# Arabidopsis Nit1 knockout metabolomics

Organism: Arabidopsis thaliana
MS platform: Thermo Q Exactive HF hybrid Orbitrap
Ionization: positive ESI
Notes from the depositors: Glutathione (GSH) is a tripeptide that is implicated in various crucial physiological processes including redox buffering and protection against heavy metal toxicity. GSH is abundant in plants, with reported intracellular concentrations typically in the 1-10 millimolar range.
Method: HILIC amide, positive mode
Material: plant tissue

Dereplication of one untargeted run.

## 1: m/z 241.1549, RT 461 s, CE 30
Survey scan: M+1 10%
#1 58.065 (int. 9) C3H8N+
#2 84.081 (int. 7) C5H10N+
#3 128.107 (int. 8) C7H14NO+
#4 196.064 (int. 5)
#5 196.097 (int. 13) C10H14NO3+ (C2H7N lost)
#6 216.940 (int. 6)
#7 241.155 (int. 999) C12H21N2O3+ precursor
Interpretation: The ion is C12H21N2O3+. Likely class: Carboxylic acids and derivatives. (p = 1.00).
Possible structures (probability): N,N-dimethyl-prolyl-proline, C[N+]1(C)CCCC1C(=O)N1CCCC1C(=O)O as [M]+ (30%); CN(C)CCC=CC(=O)N1CCCC1C(=O)O as [M+H]+ (in silico) (3%); not listed (67%)

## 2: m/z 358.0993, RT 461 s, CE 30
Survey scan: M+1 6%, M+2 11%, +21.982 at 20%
#1 55.055 (int. 66) C4H7+
#2 61.011 (int. 68) C2H5S+
#3 85.011 (int. 64) C4H5S+
#4 85.029 (int. 97) C4H5O2+
#5 87.026 (int. 330) C4H7S+
#6 89.042 (int. 74) C4H9S+
#7 98.060 (int. 85) C5H8NO+
#8 104.071 (int. 248) C4H10NO2+
#9 128.053 (int. 193) C6H10NS+
#10 129.037 (int. 75) C6H9OS+
#11 129.061 (int. 85)
#12 130.032 (int. 155) C5H8NOS+
#13 132.048 (int. 874) C5H10NOS+
#14 196.046 (int. 999) C6H14NO2S2+
Interpretation: C12H24NO7S2+; most likely C12H23NO7S2 as [M+H]+. No structure assigned. Likely class: Organooxygen compounds. (p = 0.99).
Possible structures for C12H23NO7S2 [M+H]+ (probability): CS(=O)CCCCC(=NO)SC1OC(CO)C(O)C(O)C1O (21%); not listed (79%)

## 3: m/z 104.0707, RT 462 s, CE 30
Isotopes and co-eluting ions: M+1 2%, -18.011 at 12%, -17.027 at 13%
#1 56.050 (int. 35)
#2 58.065 (int. 244) C3H8N+ (CH2O2 lost)
#3 60.081 (int. 38)
#4 69.034 (int. 271) C4H5O+ (H2O + NH3 lost)
#5 86.060 (int. 257) C4H8NO+ (H2O lost)
#6 87.044 (int. 999) C4H7O2+ (NH3 lost)
#7 87.068 (int. 21)
#8 104.071 (int. 143) C4H10NO2+ precursor
Interpretation: The ion is C4H10NO2+. Possibly formed in the source. (p = 1.00)

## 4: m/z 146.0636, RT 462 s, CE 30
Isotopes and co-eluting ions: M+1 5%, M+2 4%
#1 55.055 (int. 908) C4H7+ (C2H5NOS lost)
#2 58.995 (int. 100) C2H3S+ (C4H9NO lost)
#3 61.011 (int. 654) C2H5S+ (C4H7NO lost)
#4 65.006 (int. 193) CH5OS+ (C5H7N lost)
#5 70.065 (int. 137) C4H8N+ (C2H4OS lost)
#6 75.026 (int. 100) C3H7S+ (C3H5NO lost)
#7 81.033 (int. 140) C5H5O+ (CH7NS lost)
#8 82.065 (int. 672) C5H8N+ (CH4OS lost)
#9 87.027 (int. 635) C4H7S+ (C2H5NO lost)
#10 98.060 (int. 500) C5H8NO+ (CH4S lost)
#11 100.076 (int. 101) C5H10NO+ (CH2S lost)
#12 101.042 (int. 754) C5H9S+ (CH3NO lost)
#13 129.036 (int. 100)
#14 146.063 (int. 999) C6H12NOS+ precursor
Interpretation: The ion is C6H12NOS+. Likely class: Sulfoxides. (p = 1.00)

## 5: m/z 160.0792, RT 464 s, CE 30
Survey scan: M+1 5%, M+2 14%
#1 61.011 (int. 95) C2H5S+ (C5H9NO lost)
#2 65.006 (int. 162) CH5OS+ (C6H9N lost)
#3 67.054 (int. 214) C5H7+ (C2H7NOS lost)
#4 69.070 (int. 257) C5H9+ (C2H5NOS lost)
#5 79.054 (int. 83) C6H7+ (CH7NOS lost)
#6 95.049 (int. 172) C6H7O+ (CH7NS lost)
#7 96.081 (int. 999) C6H10N+ (CH4OS lost)
#8 114.055 (int. 127)
#9 114.091 (int. 126) C6H12NO+ (CH2S lost)
#10 115.058 (int. 131) C6H11S+ (CH3NO lost)
#11 142.086 (int. 160)
#12 142.996 (int. 65)
#13 143.081 (int. 76)
#14 160.079 (int. 534) C7H14NOS+ precursor
Interpretation: The ion is C7H14NOS+. (p = 0.99)

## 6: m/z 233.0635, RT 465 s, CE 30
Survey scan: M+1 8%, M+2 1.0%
#1 101.060 (int. 15) C5H9O2+
#2 111.044 (int. 14) C6H7O2+
#3 130.050 (int. 6)
#4 233.063 (int. 999) C7H14NaO7+ precursor
Interpretation: C7H14NaO7+; most likely C7H14O7 as [M+Na]+. No structure assigned. Another ion of the same compound would help confirm this. (p = 0.92)

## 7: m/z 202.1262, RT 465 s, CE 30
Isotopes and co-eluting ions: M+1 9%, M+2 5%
#1 58.065 (int. 25)
#2 65.006 (int. 91)
#3 70.065 (int. 26)
#4 72.081 (int. 19)
#5 79.054 (int. 38) C6H7+
#6 81.070 (int. 37) C6H9+
#7 82.065 (int. 56) C5H8N+
#8 93.070 (int. 162) C7H9+
#9 95.086 (int. 42) C7H11+
#10 96.081 (int. 59) C6H10N+
#11 121.101 (int. 80) C9H13+ (CH7NOS lost)
#12 138.128 (int. 398) C9H16N+ (CH4OS lost)
#13 156.065 (int. 21)
#14 202.126 (int. 999) C10H20NOS+ precursor
Interpretation: [M+H]+ of C10H19NOS. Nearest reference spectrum 9-methanesulfinylnonanenitrile, CS(=O)CCCCCCCCC#N; the fit is partial, so an isomer is as likely. (Sulfoxides)

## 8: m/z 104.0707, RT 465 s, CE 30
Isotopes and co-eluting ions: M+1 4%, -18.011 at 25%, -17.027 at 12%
#1 56.050 (int. 57)
#2 58.065 (int. 234)
#3 60.081 (int. 133) C3H10N+ (CO2 lost)
#4 62.929 (int. 91)
#5 69.034 (int. 260) C4H5O+ (H2O + NH3 lost)
#6 86.060 (int. 301) C4H8NO+ (H2O lost)
#7 87.044 (int. 999) C4H7O2+ (NH3 lost)
#8 87.068 (int. 45)
#9 104.071 (int. 130) C4H10NO2+ precursor
Interpretation: Neutral formula C4H9NO2 ([M+H]+); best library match gamma-Aminobutyric acid, SMILES NCCCC(=O)O. Could also be 3-aminoisobutanoic acid (CC(CN)C(=O)O). Belongs to Organic acids and derivatives > Carboxylic acids and derivatives.

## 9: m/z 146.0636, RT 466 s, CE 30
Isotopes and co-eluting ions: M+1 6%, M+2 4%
#1 55.055 (int. 742) C4H7+ (C2H5NOS lost)
#2 58.995 (int. 88) C2H3S+ (C4H9NO lost)
#3 61.011 (int. 589) C2H5S+ (C4H7NO lost)
#4 65.006 (int. 317) CH5OS+ (C5H7N lost)
#5 70.065 (int. 69) C4H8N+ (C2H4OS lost)
#6 75.026 (int. 84) C3H7S+ (C3H5NO lost)
#7 81.033 (int. 106) C5H5O+ (CH7NS lost)
#8 82.065 (int. 739) C5H8N+ (CH4OS lost)
#9 87.027 (int. 534) C4H7S+ (C2H5NO lost)
#10 98.060 (int. 431) C5H8NO+ (CH4S lost)
#11 100.076 (int. 345) C5H10NO+ (CH2S lost)
#12 101.042 (int. 682) C5H9S+ (CH3NO lost)
#13 129.037 (int. 110) C6H9OS+ (NH3 lost)
#14 146.063 (int. 999) C6H12NOS+ precursor
Interpretation: The ion is C6H12NOS+. Likely class: Sulfoxides. (p = 1.00)

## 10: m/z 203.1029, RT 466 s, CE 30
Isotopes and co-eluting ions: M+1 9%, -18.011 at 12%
#1 56.050 (int. 74) C3H6N+
#2 74.060 (int. 999) C3H8NO+
#3 84.045 (int. 220) C4H6NO+
#4 102.055 (int. 75) C4H8NO2+
#5 114.055 (int. 61) C5H8NO2+ (C3H7NO2 lost)
#6 130.050 (int. 201) C5H8NO3+ (C3H7NO lost)
#7 139.131 (int. 43)
#8 140.071 (int. 246) C7H10NO2+ (CH5NO2 lost)
#9 157.097 (int. 81) C7H13N2O2+ (CH2O2 lost)
#10 185.092 (int. 211)
#11 186.076 (int. 236) C8H12NO4+ (NH3 lost)
#12 203.103 (int. 140) C8H15N2O4+ precursor
Interpretation: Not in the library, but it fragments like Glutamylglycine (NC(CCC(=O)NCC(=O)O)C(=O)O) offset by -1.9793 = +CH2 -O. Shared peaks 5, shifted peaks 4. Likely C8H14N2O4, observed as [M+H]+. The scaffold is a hypothesis.

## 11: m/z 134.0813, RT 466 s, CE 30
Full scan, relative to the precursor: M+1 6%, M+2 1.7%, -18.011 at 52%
#1 55.018 (int. 72) C3H3O+ (C2H9NO2 lost)
#2 56.050 (int. 155) C3H6N+ (C2H6O3 lost)
#3 70.065 (int. 253) C4H8N+ (CH2O2 + H2O lost)
#4 74.024 (int. 411) C2H4NO2+ (C3H8O lost)
#5 88.076 (int. 468) C4H10NO+ (CH2O2 lost)
#6 96.014 (int. 31)
#7 98.060 (int. 999) C5H8NO+ (2 H2O lost)
#8 99.045 (int. 49) C5H7O2+ (H2O + NH3 lost)
#9 116.071 (int. 326) C5H10NO2+ (H2O lost)
#10 134.081 (int. 142) C5H12NO3+ precursor
Interpretation: C5H12NO3+; most likely C5H11NO3 as [M+H]+. No structure assigned. (p = 0.99).
Possible structures for C5H11NO3 [M+H]+ (probability): 2-amino-4-hydroxypentanoic acid, CC(O)CC(N)C(=O)O (48%); CCC(O)C(N)C(=O)O (5%); not listed (47%)

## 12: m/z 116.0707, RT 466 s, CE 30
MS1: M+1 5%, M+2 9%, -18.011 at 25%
#1 55.018 (int. 39)
#2 56.050 (int. 53) C3H6N+ (C2H4O2 lost)
#3 70.065 (int. 999) C4H8N+ (CH2O2 lost)
#4 74.024 (int. 20)
#5 98.060 (int. 101) C5H8NO+ (H2O lost)
#6 116.071 (int. 242) C5H10NO2+ precursor
Interpretation: The ion is C5H10NO2+. Possibly formed in the source. (p = 1.00)

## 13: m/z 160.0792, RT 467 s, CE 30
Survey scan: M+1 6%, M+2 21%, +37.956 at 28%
#1 55.055 (int. 60) C4H7+
#2 61.011 (int. 133) C2H5S+ (C5H9NO lost)
#3 65.006 (int. 207) CH5OS+ (C6H9N lost)
#4 67.054 (int. 287) C5H7+ (C2H7NOS lost)
#5 69.070 (int. 327) C5H9+ (C2H5NOS lost)
#6 70.065 (int. 70) C4H8N+ (C3H6OS lost)
#7 79.054 (int. 115) C6H7+ (CH7NOS lost)
#8 95.049 (int. 151) C6H7O+ (CH7NS lost)
#9 96.081 (int. 999) C6H10N+ (CH4OS lost)
#10 112.076 (int. 36)
#11 114.091 (int. 67) C6H12NO+ (CH2S lost)
#12 115.058 (int. 169) C6H11S+ (CH3NO lost)
#13 142.996 (int. 39)
#14 160.079 (int. 763) C7H14NOS+ precursor
Interpretation: C7H14NOS+; most likely C7H13NOS as [M+H]+. No structure assigned. (p = 0.90).
Possible structures for C7H13NOS [M+H]+ (probability): 6-methylsulfinylhexanenitrile, C[S+]([O-])CCCCCC#N (42%); 6-(methylthio)hexanenitrile oxide, CSCCCCCC#[N+][O-] (9%); not listed (49%)

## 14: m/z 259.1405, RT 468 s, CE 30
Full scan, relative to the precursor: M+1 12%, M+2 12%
#1 60.056 (int. 327)
#2 70.065 (int. 754) C4H8N+
#3 72.081 (int. 316) C4H10N+
#4 84.081 (int. 98) C5H10N+
#5 97.076 (int. 118) C5H9N2+
#6 112.087 (int. 220) C5H10N3+
#7 114.091 (int. 316) C6H12NO+
#8 114.103 (int. 735) C5H12N3+
#9 138.103 (int. 74) C7H12N3+
#10 154.087 (int. 71) C8H12NO2+
#11 156.102 (int. 999) C8H14NO2+
#12 198.124 (int. 174) C9H16N3O2+ (CH3NO2 lost)
#13 215.151 (int. 557) C9H19N4O2+ (CO2 lost)
#14 259.140 (int. 747) C10H19N4O4+ precursor
Interpretation: C10H19N4O4+; most likely C10H18N4O4 as [M+H]+. No structure assigned. Likely class: Carboxylic acids and derivatives. (p = 0.99)

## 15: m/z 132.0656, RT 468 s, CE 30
#1 56.050 (int. 105) C3H6N+ (C2H4O3 lost)
#2 58.065 (int. 31)
#3 60.045 (int. 133) C2H6NO+ (C3H4O2 lost)
#4 61.011 (int. 468)
#5 68.050 (int. 52) C4H6N+ (CH2O2 + H2O lost)
#6 72.045 (int. 999) C3H6NO+ (C2H4O2 lost)
#7 73.029 (int. 84) C3H5O2+ (C2H5NO lost)
#8 84.044 (int. 289) C4H6NO+ (CH4O2 lost)
#9 85.029 (int. 259) C4H5O2+ (CH5NO lost)
#10 86.060 (int. 133) C4H8NO+ (CH2O2 lost)
#11 86.097 (int. 181)
#12 97.029 (int. 30)
#13 114.055 (int. 309) C5H8NO2+ (H2O lost)
#14 132.066 (int. 413) C5H10NO3+ precursor
Interpretation: The ion is C5H10NO3+. Likely class: Organooxygen compounds. (p = 1.00).
Possible structures for C5H11NO4 [M+H-H2O]+ (probability): 3-amino-5-(hydroxymethyl)oxolane-2,4-diol, NC1C(O)OC(CO)C1O (24%); 3-amino-2,4,5-trihydroxypentanal, NC(C(O)C=O)C(O)CO (12%); 2-amino-3,4,5-trihydroxypentanal, NC(C=O)C(O)C(O)CO (5%); 4-amino-4-deoxy-arabinopyranose, NC1COC(O)C(O)C1O (5%); 5-(aminomethyl)oxolane-2,3,4-triol, NCC1OC(O)C(O)C1O (3%); not listed (51%)

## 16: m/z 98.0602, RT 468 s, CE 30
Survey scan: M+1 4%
#1 53.039 (int. 50) C4H5+ (CH3NO lost)
#2 55.018 (int. 250) C3H3O+ (C2H5N lost)
#3 55.055 (int. 220) C4H7+ (HNCO lost)
#4 56.050 (int. 19) C3H6N+ (C2H2O lost)
#5 70.065 (int. 349) C4H8N+ (CO lost)
#6 80.050 (int. 19) C5H6N+ (H2O lost)
#7 81.033 (int. 83) C5H5O+ (NH3 lost)
#8 81.070 (int. 10)
#9 88.982 (int. 8)
#10 98.060 (int. 999) C5H8NO+ precursor
Interpretation: The ion is C5H8NO+. (p = 1.00)

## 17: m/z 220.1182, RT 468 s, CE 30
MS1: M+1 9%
#1 55.055 (int. 31)
#2 72.081 (int. 88) C4H10N+
#3 73.065 (int. 55)
#4 84.044 (int. 195) C4H6NO+
#5 102.055 (int. 82) C4H8NO2+
#6 110.096 (int. 35) C7H12N+
#7 130.050 (int. 164) C5H8NO3+ (C4H10O2 lost)
#8 138.091 (int. 80) C8H12NO+ (CH6O4 lost)
#9 148.061 (int. 68) C5H10NO4+ (C4H8O lost)
#10 156.102 (int. 242) C8H14NO2+ (CH2O2 + H2O lost)
#11 174.113 (int. 337) C8H16NO3+ (CH2O2 lost)
#12 184.097 (int. 346) C9H14NO3+ (2 H2O lost)
#13 202.108 (int. 207) C9H16NO4+ (H2O lost)
#14 220.118 (int. 999) C9H18NO5+ precursor
Interpretation: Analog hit: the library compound | CC(CO)NC(CCC(=O)O)C(=O)O | [M+H]+ | delta +14.0157 | +CH2. 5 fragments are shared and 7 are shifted. Ion C9H18NO5+, neutral C9H17NO5. Likely change: one more CH2 (methylated form or homolog). The link is tentative.

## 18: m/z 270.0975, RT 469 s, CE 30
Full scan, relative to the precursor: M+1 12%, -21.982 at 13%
#1 71.049 (int. 108) C4H7O+
#2 85.028 (int. 138) C4H5O2+
#3 124.039 (int. 999) C6H6NO2+
#4 129.055 (int. 36)
Interpretation: The ion is C12H16NO6+. (p = 0.99).
Possible structures for C12H15NO6 [M+H]+ (probability): CC1OC([n+]2cccc(C(=O)[O-])c2)C(O)C(O)C1O (in silico) (14%); CC1OC(OC(=O)c2cccnc2)C(O)C(O)C1O (7%); not listed (79%)

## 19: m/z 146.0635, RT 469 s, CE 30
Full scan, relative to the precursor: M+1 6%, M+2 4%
#1 55.055 (int. 645) C4H7+ (C2H5NOS lost)
#2 58.995 (int. 53) C2H3S+ (C4H9NO lost)
#3 61.011 (int. 667) C2H5S+ (C4H7NO lost)
#4 65.006 (int. 256) CH5OS+ (C5H7N lost)
#5 70.065 (int. 65) C4H8N+ (C2H4OS lost)
#6 75.026 (int. 79) C3H7S+ (C3H5NO lost)
#7 81.034 (int. 86) C5H5O+ (CH7NS lost)
#8 82.065 (int. 605) C5H8N+ (CH4OS lost)
#9 87.026 (int. 526) C4H7S+ (C2H5NO lost)
#10 98.060 (int. 415) C5H8NO+ (CH4S lost)
#11 101.042 (int. 626) C5H9S+ (CH3NO lost)
#12 120.857 (int. 50)
#13 129.037 (int. 193) C6H9OS+ (NH3 lost)
#14 146.063 (int. 999) C6H12NOS+ precursor
Interpretation: The ion is C6H12NOS+. Likely class: Sulfoxides. (p = 1.00)

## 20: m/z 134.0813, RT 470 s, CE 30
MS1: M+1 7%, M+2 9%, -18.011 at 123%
#1 55.018 (int. 121) C3H3O+ (C2H9NO2 lost)
#2 55.055 (int. 76) C4H7+ (CH5NO3 lost)
#3 56.050 (int. 127) C3H6N+ (C2H6O3 lost)
#4 70.065 (int. 214) C4H8N+ (CH2O2 + H2O lost)
#5 71.049 (int. 275) C4H7O+ (CH5NO2 lost)
#6 74.024 (int. 132) C2H4NO2+ (C3H8O lost)
#7 74.060 (int. 281) C3H8NO+ (C2H4O2 lost)
#8 88.076 (int. 214) C4H10NO+ (CH2O2 lost)
#9 98.060 (int. 999) C5H8NO+ (2 H2O lost)
#10 99.044 (int. 279) C5H7O2+ (H2O + NH3 lost)
#11 116.071 (int. 336) C5H10NO2+ (H2O lost)
#12 117.054 (int. 71) C5H9O3+ (NH3 lost)
#13 134.081 (int. 266) C5H12NO3+ precursor
Interpretation: C5H12NO3+; most likely C5H11NO3 as [M+H]+. No structure assigned. Likely class: Carboxylic acids and derivatives. (p = 0.98).
Possible structures for C5H11NO3 [M+H]+ (probability): 5-amino-4-hydroxypentanoic acid, NCC(O)CCC(=O)O (9%); 4-amino-5-hydroxypentanoic acid, NC(CO)CCC(=O)O (5%); not listed (86%)

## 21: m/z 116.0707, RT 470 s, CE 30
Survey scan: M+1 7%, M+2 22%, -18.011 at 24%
#1 70.065 (int. 999) C4H8N+ (CH2O2 lost)
#2 98.060 (int. 45) C5H8NO+ (H2O lost)
#3 116.071 (int. 294) C5H10NO2+ precursor
Interpretation: The ion is C5H10NO2+. Likely class: Carboxylic acids and derivatives. Possibly formed in the source. (p = 1.00)

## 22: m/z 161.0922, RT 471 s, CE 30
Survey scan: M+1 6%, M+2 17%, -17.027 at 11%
#1 86.060 (int. 999) C4H8NO+ (C2H5NO2 lost)
#2 144.066 (int. 127) C6H10NO3+ (NH3 lost)
#3 161.093 (int. 36) C6H13N2O3+ precursor
Interpretation: C6H13N2O3+; most likely C6H12N2O3 as [M+H]+. No structure assigned. Likely class: Carboxylic acids and derivatives. (p = 0.99).
Possible structures for C6H12N2O3 [M+H]+ (probability): 2-[(4-amino-4-oxobutyl)amino]acetic acid, NC(=O)CCCNCC(=O)O (13%); not listed (87%)

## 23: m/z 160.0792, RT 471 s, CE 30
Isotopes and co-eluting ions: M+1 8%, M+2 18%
#1 55.055 (int. 57) C4H7+
#2 61.011 (int. 130) C2H5S+ (C5H9NO lost)
#3 65.006 (int. 203) CH5OS+ (C6H9N lost)
#4 67.054 (int. 272) C5H7+ (C2H7NOS lost)
#5 69.070 (int. 334) C5H9+ (C2H5NOS lost)
#6 70.065 (int. 70) C4H8N+ (C3H6OS lost)
#7 79.054 (int. 120) C6H7+ (CH7NOS lost)
#8 86.060 (int. 54) C4H8NO+ (C3H6S lost)
#9 95.049 (int. 219) C6H7O+ (CH7NS lost)
#10 96.081 (int. 999) C6H10N+ (CH4OS lost)
#11 105.045 (int. 49)
#12 115.058 (int. 164) C6H11S+ (CH3NO lost)
#13 142.996 (int. 90)
#14 160.079 (int. 702) C7H14NOS+ precursor
Interpretation: C7H14NOS+; most likely C7H13NOS as [M+H]+. No structure assigned. (p = 0.84).
Possible structures for C7H13NOS [M+H]+ (probability): 6-methylsulfinylhexanenitrile, C[S+]([O-])CCCCCC#N (61%); 6-(methylthio)hexanenitrile oxide, CSCCCCCC#[N+][O-] (7%); not listed (32%)

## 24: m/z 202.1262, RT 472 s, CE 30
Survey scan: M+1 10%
#1 58.065 (int. 19)
#2 65.006 (int. 75)
#3 67.054 (int. 17)
#4 70.065 (int. 19)
#5 79.054 (int. 49) C6H7+
#6 81.070 (int. 42) C6H9+
#7 82.065 (int. 58) C5H8N+
#8 93.070 (int. 149) C7H9+
#9 95.086 (int. 42) C7H11+
#10 96.081 (int. 60) C6H10N+
#11 121.101 (int. 78) C9H13+ (CH7NOS lost)
#12 138.128 (int. 372) C9H16N+ (CH4OS lost)
#13 140.071 (int. 23)
#14 202.126 (int. 999) C10H20NOS+ precursor
Interpretation: [M+H]+ of C10H19NOS. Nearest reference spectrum 9-methanesulfinylnonanenitrile, O=S(C)CCCCCCCCC#N; the fit is partial, so an isomer is as likely. Belongs to Organosulfur compounds > Sulfoxides.

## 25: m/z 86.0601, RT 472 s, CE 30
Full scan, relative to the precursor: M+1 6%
#1 69.034 (int. 39) C4H5O+ (NH3 lost)
#2 69.070 (int. 7)
#3 86.060 (int. 999) C4H8NO+ precursor
Interpretation: The ion is C4H8NO+. (p = 1.00)

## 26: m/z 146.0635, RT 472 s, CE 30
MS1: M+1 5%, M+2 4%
#1 55.055 (int. 612) C4H7+ (C2H5NOS lost)
#2 61.011 (int. 556) C2H5S+ (C4H7NO lost)
#3 65.006 (int. 235) CH5OS+ (C5H7N lost)
#4 70.065 (int. 68) C4H8N+ (C2H4OS lost)
#5 75.026 (int. 92) C3H7S+ (C3H5NO lost)
#6 81.033 (int. 96) C5H5O+ (CH7NS lost)
#7 82.065 (int. 430) C5H8N+ (CH4OS lost)
#8 87.026 (int. 493) C4H7S+ (C2H5NO lost)
#9 98.060 (int. 417) C5H8NO+ (CH4S lost)
#10 101.042 (int. 579) C5H9S+ (CH3NO lost)
#11 114.973 (int. 58)
#12 129.037 (int. 93) C6H9OS+ (NH3 lost)
#13 146.063 (int. 999) C6H12NOS+ precursor
Interpretation: The ion is C6H12NOS+. Likely class: Sulfoxides. (p = 1.00)

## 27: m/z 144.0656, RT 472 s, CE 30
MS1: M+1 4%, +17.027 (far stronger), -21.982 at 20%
#1 56.050 (int. 139) C3H6N+ (C3H4O3 lost)
#2 74.060 (int. 28) C3H8NO+ (C3H2O2 lost)
#3 87.044 (int. 18) C4H7O2+ (C2H3NO lost)
#4 98.060 (int. 11) C5H8NO+ (CH2O2 lost)
#5 102.055 (int. 165) C4H8NO2+ (C2H2O lost)
#6 144.066 (int. 999) C6H10NO3+ precursor
Interpretation: The ion is C6H10NO3+. (p = 1.00)

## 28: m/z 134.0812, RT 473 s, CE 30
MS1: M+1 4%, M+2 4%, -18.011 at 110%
#1 55.018 (int. 71)
#2 56.050 (int. 92) C3H6N+ (C2H6O3 lost)
#3 58.066 (int. 246) C3H8N+ (C2H4O3 lost)
#4 64.901 (int. 48)
#5 70.065 (int. 323) C4H8N+ (CH2O2 + H2O lost)
#6 71.049 (int. 280) C4H7O+ (CH5NO2 lost)
#7 74.060 (int. 86) C3H8NO+ (C2H4O2 lost)
#8 88.076 (int. 999) C4H10NO+ (CH2O2 lost)
#9 98.034 (int. 48)
#10 98.060 (int. 965) C5H8NO+ (2 H2O lost)
#11 99.044 (int. 234) C5H7O2+ (H2O + NH3 lost)
#12 116.071 (int. 412) C5H10NO2+ (H2O lost)
#13 134.081 (int. 295) C5H12NO3+ precursor
Interpretation: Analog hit: 2-Amino-4-ethoxy-3-hydroxybutanoic acid | CCOCC(O)C(N)C(=O)O | [M+H]+ | delta -30.0106 | -CH2O. (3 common, 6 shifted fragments) Likely C5H11NO3, observed as [M+H]+. The link is tentative.

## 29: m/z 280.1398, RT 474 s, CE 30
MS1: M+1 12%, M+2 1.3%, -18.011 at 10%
#1 70.065 (int. 102) C4H8N+
#2 72.081 (int. 128) C4H10N+
#3 106.029 (int. 94) C6H4NO+
#4 118.086 (int. 158) C5H12NO2+
#5 130.086 (int. 101) C6H12NO2+
#6 198.113 (int. 114) C10H16NO3+ (CH6O4 lost)
#7 216.123 (int. 394) C10H18NO4+ (CH2O2 + H2O lost)
#8 220.108 (int. 100)
#9 221.092 (int. 164)
#10 234.134 (int. 105) C10H20NO5+ (CH2O2 lost)
#11 244.118 (int. 483) C11H18NO5+ (2 H2O lost)
#12 262.129 (int. 974) C11H20NO6+ (H2O lost)
#13 263.114 (int. 200)
#14 280.141 (int. 999) C11H22NO7+ precursor
Interpretation: Tentative composition C11H22NO7+. Another ion of the same compound would help confirm this. (p = 0.85)

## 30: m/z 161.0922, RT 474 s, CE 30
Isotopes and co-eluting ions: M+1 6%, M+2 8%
#1 86.060 (int. 999) C4H8NO+ (C2H5NO2 lost)
#2 98.060 (int. 26)
#3 115.086 (int. 23)
#4 144.066 (int. 170) C6H10NO3+ (NH3 lost)
#5 161.093 (int. 40) C6H13N2O3+ precursor
Interpretation: C6H13N2O3+; most likely C6H12N2O3 as [M+H]+. No structure assigned. Likely class: Carboxylic acids and derivatives. (p = 0.99).
Possible structures for C6H12N2O3 [M+H]+ (probability): 2-[(4-amino-4-oxobutyl)amino]acetic acid, NC(=O)CCCNCC(=O)O (13%); not listed (87%)

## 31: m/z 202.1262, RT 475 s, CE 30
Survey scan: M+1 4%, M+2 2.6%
#1 58.065 (int. 22)
#2 65.006 (int. 89)
#3 79.054 (int. 56) C6H7+
#4 81.070 (int. 38) C6H9+
#5 82.065 (int. 63) C5H8N+
#6 93.070 (int. 159) C7H9+
#7 95.086 (int. 36) C7H11+
#8 96.081 (int. 64) C6H10N+
#9 115.087 (int. 24)
#10 121.101 (int. 80) C9H13+ (CH7NOS lost)
#11 138.128 (int. 387) C9H16N+ (CH4OS lost)
#12 156.102 (int. 26)
#13 184.096 (int. 26)
#14 202.126 (int. 999) C10H20NOS+ precursor
Interpretation: Tentative: 9-methanesulfinylnonanenitrile (C10H19NOS, [M+H]+), CS(=O)CCCCCCCCC#N, or a close isomer. (Sulfoxides)

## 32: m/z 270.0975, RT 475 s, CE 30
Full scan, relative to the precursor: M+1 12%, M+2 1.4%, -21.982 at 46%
#1 57.034 (int. 20)
#2 71.049 (int. 55) C4H7O+
#3 75.044 (int. 123) C3H7O2+
#4 85.028 (int. 76) C4H5O2+
#5 124.039 (int. 999) C6H6NO2+
Interpretation: The ion is C12H16NO6+. (p = 0.99).
Possible structures for C12H15NO6 [M+H]+ (probability): CC1OC([n+]2cccc(C(=O)[O-])c2)C(O)C(O)C1O (in silico) (14%); CC1OC(OC(=O)c2cccnc2)C(O)C(O)C1O (7%); not listed (79%)

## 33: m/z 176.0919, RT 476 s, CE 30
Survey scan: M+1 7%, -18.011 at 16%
#1 60.056 (int. 77)
#2 70.065 (int. 90) C4H8N+
#3 71.049 (int. 221) C4H7O+
#4 74.060 (int. 117) C3H8NO+
#5 86.060 (int. 95) C4H8NO+ (C3H6O3 lost)
#6 97.028 (int. 113) C5H5O2+ (C2H9NO2 lost)
#7 98.060 (int. 73) C5H8NO+ (C2H6O3 lost)
#8 110.060 (int. 104) C6H8NO+ (CH6O3 lost)
#9 114.055 (int. 55) C5H8NO2+ (C2H6O2 lost)
#10 117.055 (int. 76) C5H9O3+ (C2H5NO lost)
#11 130.097 (int. 669)
#12 134.081 (int. 130) C5H12NO3+ (C2H2O lost)
#13 158.081 (int. 702) C7H12NO3+ (H2O lost)
#14 176.091 (int. 999) C7H14NO4+ precursor
Interpretation: The ion is C7H14NO4+. (p = 1.00)
